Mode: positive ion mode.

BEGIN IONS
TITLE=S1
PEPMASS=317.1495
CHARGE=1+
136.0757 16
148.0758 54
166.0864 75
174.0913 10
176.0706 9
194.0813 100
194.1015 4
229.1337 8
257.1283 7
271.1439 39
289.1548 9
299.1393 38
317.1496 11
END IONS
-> Composition C17H21N2O4+; not identified further. RT 671 s. Collision energy 30.
Assigned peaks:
317.1496: C17H21N2O4+ precursor
299.1393: C17H19N2O3+
289.1548: C16H21N2O3+
271.1439: C16H19N2O2+
257.1283: C15H17N2O2+
229.1337: C14H17N2O+
194.0813: C10H12NO3+
176.0706: C10H10NO2+
174.0913: C11H12NO+
166.0864: C9H12NO2+
148.0758: C9H10NO+
136.0757: C8H10NO+

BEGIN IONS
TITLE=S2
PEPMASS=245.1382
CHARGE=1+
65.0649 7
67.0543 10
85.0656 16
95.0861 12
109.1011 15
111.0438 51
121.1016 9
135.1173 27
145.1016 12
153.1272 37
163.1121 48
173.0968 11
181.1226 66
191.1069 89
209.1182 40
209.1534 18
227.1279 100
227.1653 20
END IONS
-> Likely formula C12H20O5 ([M+H]+, ion C12H21O5+). RT 668 s. Collision energy 30.
Possible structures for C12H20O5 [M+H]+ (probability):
4-Oxododecanedioic acid, O=C(O)CCCCCCCC(=O)CCC(=O)O: 0.18
other: 0.82
Assigned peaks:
227.1279: C12H19O4+
209.1182: C12H17O3+
191.1069: C12H15O2+
181.1226: C11H17O2+
173.0968: C12H13O+
163.1121: C11H15O+
153.1272: C10H17O+
145.1016: C11H13+
135.1173: C10H15+
121.1016: C9H13+
111.0438: C6H7O2+
109.1011: C8H13+
95.0861: C7H11+
85.0656: C5H9O+
67.0543: C5H7+

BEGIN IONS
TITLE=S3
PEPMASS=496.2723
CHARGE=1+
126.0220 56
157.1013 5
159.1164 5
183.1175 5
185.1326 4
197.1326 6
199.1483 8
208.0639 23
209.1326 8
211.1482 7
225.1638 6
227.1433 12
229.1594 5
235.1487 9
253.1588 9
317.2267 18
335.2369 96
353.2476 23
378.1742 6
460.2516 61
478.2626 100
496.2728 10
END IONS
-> Composition C26H42NO6S+; not identified further. RT 667 s. Collision energy 30.
Assigned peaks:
496.2728: C26H42NO6S+ precursor
478.2626: C26H40NO5S+
460.2516: C26H38NO4S+
378.1742: C20H28NO4S+
353.2476: C24H33O2+
335.2369: C24H31O+
317.2267: C24H29+
253.1588: C18H21O+
235.1487: C18H19+
229.1594: C16H21O+
227.1433: C16H19O+
225.1638: C17H21+
211.1482: C16H19+
209.1326: C16H17+
208.0639: C7H14NO4S+
199.1483: C15H19+
197.1326: C15H17+
185.1326: C14H17+
183.1175: C14H15+
159.1164: C12H15+
157.1013: C12H13+
126.0220: C2H8NO3S+

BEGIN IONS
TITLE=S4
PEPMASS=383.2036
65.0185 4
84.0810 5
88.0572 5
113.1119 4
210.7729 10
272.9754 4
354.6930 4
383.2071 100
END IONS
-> No confident match or formula. RT 663 s. Collision energy 30.

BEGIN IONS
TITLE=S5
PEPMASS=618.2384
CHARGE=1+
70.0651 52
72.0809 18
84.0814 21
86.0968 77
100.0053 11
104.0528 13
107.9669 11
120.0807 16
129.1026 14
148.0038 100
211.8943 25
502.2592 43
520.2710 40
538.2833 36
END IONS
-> Likely formula C26H45NO10S2 ([M+Na]+, ion C26H45NNaO10S2+). RT 661 s. Collision energy 30.
Possible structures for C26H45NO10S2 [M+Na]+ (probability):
CC(CCC(=O)NCCS(=O)(=O)O)C1CCC2C3C(OS(=O)(=O)O)CC4CC(O)CCC4(C)C3CC(O)C12C: 0.10
3-Sulfocholyltaurine, CC(CCC(=O)NCCS(=O)(=O)O)C1CCC2C3C(O)CC4CC(OS(=O)(=O)O)CCC4(C)C3CC(O)C12C: 0.09
CC(CCC(=O)NCCS(=O)(=O)O)C1CCC2C3C(OS(=O)(=O)O)C(O)C4CC(O)CCC4(C)C3CCC12C: 0.06
other: 0.75
Assigned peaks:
520.2710: C26H43NNaO6S+
120.0807: C8H10N+
104.0528: C4H10NS+
86.0968: C5H12N+
84.0814: C5H10N+
72.0809: C4H10N+
70.0651: C4H8N+

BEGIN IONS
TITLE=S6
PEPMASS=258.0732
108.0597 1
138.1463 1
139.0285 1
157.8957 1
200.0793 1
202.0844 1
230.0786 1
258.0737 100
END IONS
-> Unassigned. RT 664 s. Collision energy 30.

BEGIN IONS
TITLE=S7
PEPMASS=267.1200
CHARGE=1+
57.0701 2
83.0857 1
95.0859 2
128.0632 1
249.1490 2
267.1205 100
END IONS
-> Likely formula C12H20O5 ([M+Na]+, ion C12H20NaO5+). Another ion of the same compound would help confirm this. RT 667 s. Collision energy 30.
Assigned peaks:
267.1205: C12H20NaO5+ precursor
128.0632: C10H8+•
95.0859: C7H11+
83.0857: C6H11+
57.0701: C4H9+

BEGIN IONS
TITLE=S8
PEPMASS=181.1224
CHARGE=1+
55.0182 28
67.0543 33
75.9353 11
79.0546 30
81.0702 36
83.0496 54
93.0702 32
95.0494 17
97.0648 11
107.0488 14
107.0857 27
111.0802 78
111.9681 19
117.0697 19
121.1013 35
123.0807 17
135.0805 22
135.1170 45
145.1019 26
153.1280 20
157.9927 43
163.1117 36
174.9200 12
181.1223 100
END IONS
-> Composition C11H17O2+; not identified further. May be an in-source fragment of S2. RT 668 s. Collision energy 30.
Assigned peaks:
181.1223: C11H17O2+ precursor
163.1117: C11H15O+
153.1280: C10H17O+
145.1019: C11H13+
135.1170: C10H15+
135.0805: C9H11O+
123.0807: C8H11O+
121.1013: C9H13+
117.0697: C9H9+
111.0802: C7H11O+
107.0857: C8H11+
107.0488: C7H7O+
97.0648: C6H9O+
95.0494: C6H7O+
93.0702: C7H9+
83.0496: C5H7O+
81.0702: C6H9+
79.0546: C6H7+
67.0543: C5H7+
55.0182: C3H3O+

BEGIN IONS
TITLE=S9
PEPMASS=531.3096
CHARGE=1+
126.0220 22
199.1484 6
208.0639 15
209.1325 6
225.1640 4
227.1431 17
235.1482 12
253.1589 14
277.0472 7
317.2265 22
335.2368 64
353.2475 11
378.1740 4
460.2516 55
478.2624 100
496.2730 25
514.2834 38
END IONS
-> Composition C26H47N2O7S+; not identified further. Class: Steroids and steroid derivatives. RT 667 s. Collision energy 30.
Assigned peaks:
514.2834: C26H44NO7S+
496.2730: C26H42NO6S+
478.2624: C26H40NO5S+
460.2516: C26H38NO4S+
227.1431: C16H19O+
225.1640: C17H21+
208.0639: C7H14NO4S+
199.1484: C15H19+
126.0220: C2H8NO3S+

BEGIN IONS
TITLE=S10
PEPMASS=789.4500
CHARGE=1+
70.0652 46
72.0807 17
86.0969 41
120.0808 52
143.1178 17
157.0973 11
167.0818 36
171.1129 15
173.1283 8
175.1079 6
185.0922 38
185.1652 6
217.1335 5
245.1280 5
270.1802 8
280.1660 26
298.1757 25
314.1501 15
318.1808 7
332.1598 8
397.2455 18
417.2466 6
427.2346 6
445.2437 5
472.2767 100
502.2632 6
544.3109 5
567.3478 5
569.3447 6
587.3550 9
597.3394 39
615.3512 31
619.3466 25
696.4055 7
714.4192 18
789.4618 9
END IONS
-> Likely formula C38H60N8O10 ([M+H]+, ion C38H61N8O10+). RT 664 s. Collision energy 30.
Assigned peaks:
714.4192: C36H56N7O8+
502.2632: C20H36N7O8+
472.2767: C21H38N5O7+
417.2466: C17H33N6O6+
332.1598: C17H22N3O4+
318.1808: C17H24N3O3+
314.1501: C17H20N3O3+
298.1757: C14H24N3O4+
280.1660: C14H22N3O3+
245.1280: C14H17N2O2+
217.1335: C13H17N2O+
185.1652: C10H21N2O+
185.0922: C8H13N2O3+
175.1079: C7H15N2O3+
173.1283: C8H17N2O2+
171.1129: C8H15N2O2+
167.0818: C8H11N2O2+
157.0973: C7H13N2O2+
143.1178: C7H15N2O+
120.0808: C8H10N+
86.0969: C5H12N+
72.0807: C4H10N+
70.0652: C4H8N+

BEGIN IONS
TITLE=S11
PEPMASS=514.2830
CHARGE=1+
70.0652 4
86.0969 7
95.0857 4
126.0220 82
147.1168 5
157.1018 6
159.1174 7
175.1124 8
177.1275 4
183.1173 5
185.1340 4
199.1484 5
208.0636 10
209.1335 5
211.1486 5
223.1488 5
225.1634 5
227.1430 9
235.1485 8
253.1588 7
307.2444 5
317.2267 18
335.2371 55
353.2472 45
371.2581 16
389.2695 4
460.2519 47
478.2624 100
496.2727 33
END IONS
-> Composition C26H44NO7S+; not identified further. RT 666 s. Collision energy 30.
Assigned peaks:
496.2727: C26H42NO6S+
478.2624: C26H40NO5S+
460.2519: C26H38NO4S+
389.2695: C24H37O4+
371.2581: C24H35O3+
353.2472: C24H33O2+
335.2371: C24H31O+
317.2267: C24H29+
253.1588: C18H21O+
235.1485: C18H19+
227.1430: C16H19O+
225.1634: C17H21+
223.1488: C17H19+
211.1486: C16H19+
209.1335: C16H17+
208.0636: C7H14NO4S+
199.1484: C15H19+
183.1173: C14H15+
177.1275: C12H17O+
175.1124: C12H15O+
159.1174: C12H15+
157.1018: C12H13+
147.1168: C11H15+
126.0220: C2H8NO3S+
95.0857: C7H11+
86.0969: C5H12N+
70.0652: C4H8N+

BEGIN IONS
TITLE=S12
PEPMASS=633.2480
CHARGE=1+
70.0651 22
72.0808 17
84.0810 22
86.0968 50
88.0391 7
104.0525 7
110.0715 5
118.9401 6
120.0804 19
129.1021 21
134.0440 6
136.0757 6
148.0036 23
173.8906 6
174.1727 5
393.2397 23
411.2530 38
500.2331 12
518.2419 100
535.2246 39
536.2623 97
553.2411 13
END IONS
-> Composition C26H46N2NaO10S2+; not identified further. Another ion of the same compound would help confirm this. RT 669 s. Collision energy 30.
Assigned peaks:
518.2419: C24H40NO9S+
500.2331: C24H38NO8S+
136.0757: C8H10NO+
134.0440: C4H8NO4+
129.1021: C6H13N2O+
120.0804: C8H10N+
104.0525: C4H10NS+
88.0391: C3H6NO2+
86.0968: C5H12N+
84.0810: C5H10N+
72.0808: C4H10N+
70.0651: C4H8N+

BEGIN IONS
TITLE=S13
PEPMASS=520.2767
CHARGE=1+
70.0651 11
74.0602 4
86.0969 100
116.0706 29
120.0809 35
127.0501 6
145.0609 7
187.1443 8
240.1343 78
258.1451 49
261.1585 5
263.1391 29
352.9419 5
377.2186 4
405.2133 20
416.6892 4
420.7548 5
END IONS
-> Likely formula C25H37N5O7 ([M+H]+, ion C25H38N5O7+). RT 670 s. Collision energy 30.
Assigned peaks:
405.2133: C20H29N4O5+
377.2186: C19H29N4O4+
263.1391: C14H19N2O3+
258.1451: C11H20N3O4+
240.1343: C11H18N3O3+
187.1443: C9H19N2O2+
145.0609: C5H9N2O3+
127.0501: C5H7N2O2+
120.0809: C8H10N+
116.0706: C5H10NO2+
86.0969: C5H12N+
74.0602: C3H8NO+
70.0651: C4H8N+

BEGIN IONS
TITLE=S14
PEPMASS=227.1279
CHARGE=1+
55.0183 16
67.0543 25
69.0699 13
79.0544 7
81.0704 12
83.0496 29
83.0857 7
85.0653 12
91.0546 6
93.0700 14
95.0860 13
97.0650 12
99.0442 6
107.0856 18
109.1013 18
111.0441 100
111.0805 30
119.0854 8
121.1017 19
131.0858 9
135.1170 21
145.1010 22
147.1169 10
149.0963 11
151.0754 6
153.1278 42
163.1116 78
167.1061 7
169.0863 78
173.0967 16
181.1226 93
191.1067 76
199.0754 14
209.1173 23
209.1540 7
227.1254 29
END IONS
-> Composition C12H19O4+; not identified further. May be an in-source fragment. RT 666 s. Collision energy 30.
Assigned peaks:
227.1254: C12H19O4+ precursor
209.1173: C12H17O3+
191.1067: C12H15O2+
181.1226: C11H17O2+
173.0967: C12H13O+
169.0863: C9H13O3+
167.1061: C10H15O2+
163.1116: C11H15O+
153.1278: C10H17O+
151.0754: C9H11O2+
149.0963: C10H13O+
147.1169: C11H15+
145.1010: C11H13+
135.1170: C10H15+
131.0858: C10H11+
121.1017: C9H13+
119.0854: C9H11+
111.0805: C7H11O+
111.0441: C6H7O2+
109.1013: C8H13+
107.0856: C8H11+
99.0442: C5H7O2+
97.0650: C6H9O+
95.0860: C7H11+
93.0700: C7H9+
91.0546: C7H7+
85.0653: C5H9O+
83.0857: C6H11+
83.0496: C5H7O+
81.0704: C6H9+
79.0544: C6H7+
69.0699: C5H9+
67.0543: C5H7+
55.0183: C3H3O+

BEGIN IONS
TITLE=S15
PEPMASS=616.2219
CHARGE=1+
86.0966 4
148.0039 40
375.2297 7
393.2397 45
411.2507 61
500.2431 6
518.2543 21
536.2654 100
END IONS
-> Likely formula C26H43NO10S2 ([M+Na]+, ion C26H43NNaO10S2+). RT 670 s. Collision energy 30.
Possible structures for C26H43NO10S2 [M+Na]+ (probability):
CC(CCC(=O)NCCS(=O)(=O)O)C1CCC2C3C(=O)CC4CC(OS(=O)(=O)O)CCC4(C)C3CC(O)C12C (in silico): 0.07
CC(CCC(=O)NCCS(=O)(=O)O)C1CCC2C3C(OS(=O)(=O)O)CC4CC(=O)CCC4(C)C3CC(O)C12C (in silico): 0.04
other: 0.89
Assigned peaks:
536.2654: C26H43NNaO7S+
518.2543: C26H41NNaO6S+
411.2507: C24H36NaO4+
86.0966: C5H12N+

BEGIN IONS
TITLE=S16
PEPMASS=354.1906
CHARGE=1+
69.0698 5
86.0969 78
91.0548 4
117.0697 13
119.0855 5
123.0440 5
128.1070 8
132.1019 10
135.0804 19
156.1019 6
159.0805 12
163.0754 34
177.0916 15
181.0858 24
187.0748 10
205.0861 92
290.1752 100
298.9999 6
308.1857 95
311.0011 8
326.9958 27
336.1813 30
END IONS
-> Likely formula C18H27NO6 ([M+H]+, ion C18H28NO6+). RT 664 s. Collision energy 30.
Possible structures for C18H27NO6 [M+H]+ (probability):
CCC(C)C(NC(=O)CC1CCC(=O)C1CC=CCC(=O)O)C(=O)O: 0.47
other: 0.53
Assigned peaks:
336.1813: C18H26NO5+
308.1857: C17H26NO4+
290.1752: C17H24NO3+
205.0861: C12H13O3+
187.0748: C12H11O2+
181.0858: C10H13O3+
177.0916: C11H13O2+
163.0754: C10H11O2+
159.0805: C11H11O+
156.1019: C8H14NO2+
135.0804: C9H11O+
132.1019: C6H14NO2+
128.1070: C7H14NO+
123.0440: C7H7O2+
119.0855: C9H11+
117.0697: C9H9+
91.0548: C7H7+
86.0969: C5H12N+
69.0698: C5H9+

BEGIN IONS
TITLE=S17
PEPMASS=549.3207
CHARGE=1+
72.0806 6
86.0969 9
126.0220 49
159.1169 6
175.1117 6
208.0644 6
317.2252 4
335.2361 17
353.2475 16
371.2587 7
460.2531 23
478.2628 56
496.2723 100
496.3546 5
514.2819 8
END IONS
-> Likely formula C26H45NO8S ([M+NH4]+, ion C26H49N2O8S+). RT 667 s. Collision energy 30.
Possible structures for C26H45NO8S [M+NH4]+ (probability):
CC(CCC(=O)NCCS(=O)(=O)O)C1CCC2(O)C3C(O)CC4CC(O)CC(O)C4(C)C3CCC12C: 0.09
CC(CCC(=O)NCCS(=O)(=O)O)C1CCC2C3C(O)CC4C(O)C(O)CCC4(C)C3CC(O)C12C: 0.05
CC(CCC(=O)NCCS(=O)(=O)O)C1CCC2C3C(O)C(O)C4CC(O)C(O)CC4(C)C3CCC12C (in silico): 0.04
other: 0.82
Assigned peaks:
514.2819: C26H44NO7S+
496.2723: C26H42NO6S+
478.2628: C26H40NO5S+
460.2531: C26H38NO4S+
371.2587: C24H35O3+
317.2252: C16H33N2O2S+
208.0644: C7H14NO4S+
175.1117: C12H15O+
159.1169: C12H15+
126.0220: C2H8NO3S+
86.0969: C5H12N+
72.0806: C4H10N+

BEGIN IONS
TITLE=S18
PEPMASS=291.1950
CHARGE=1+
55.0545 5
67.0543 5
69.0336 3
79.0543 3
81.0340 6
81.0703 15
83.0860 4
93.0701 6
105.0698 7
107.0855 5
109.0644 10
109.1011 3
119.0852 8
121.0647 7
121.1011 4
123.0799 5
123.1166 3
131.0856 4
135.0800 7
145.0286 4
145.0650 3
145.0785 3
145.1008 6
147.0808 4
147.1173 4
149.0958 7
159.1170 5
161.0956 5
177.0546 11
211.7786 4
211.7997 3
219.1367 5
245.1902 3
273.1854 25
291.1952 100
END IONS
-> Composition C18H27O3+; not identified further. RT 668 s. Collision energy 30.
Assigned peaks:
291.1952: C18H27O3+ precursor
273.1854: C18H25O2+
245.1902: C17H25O+
177.0546: C10H9O3+
161.0956: C11H13O+
159.1170: C12H15+
149.0958: C10H13O+
147.1173: C11H15+
147.0808: C10H11O+
145.1008: C11H13+
145.0650: C10H9O+
145.0286: C9H5O2+
135.0800: C9H11O+
131.0856: C10H11+
123.1166: C9H15+
123.0799: C8H11O+
121.1011: C9H13+
121.0647: C8H9O+
119.0852: C9H11+
109.1011: C8H13+
109.0644: C7H9O+
107.0855: C8H11+
105.0698: C8H9+
93.0701: C7H9+
83.0860: C6H11+
81.0703: C6H9+
81.0340: C5H5O+
79.0543: C6H7+
69.0336: C4H5O+
67.0543: C5H7+
55.0545: C4H7+

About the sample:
MS platform: Thermo Q Exactive Orbitrap
Run type: pooled QC
Sample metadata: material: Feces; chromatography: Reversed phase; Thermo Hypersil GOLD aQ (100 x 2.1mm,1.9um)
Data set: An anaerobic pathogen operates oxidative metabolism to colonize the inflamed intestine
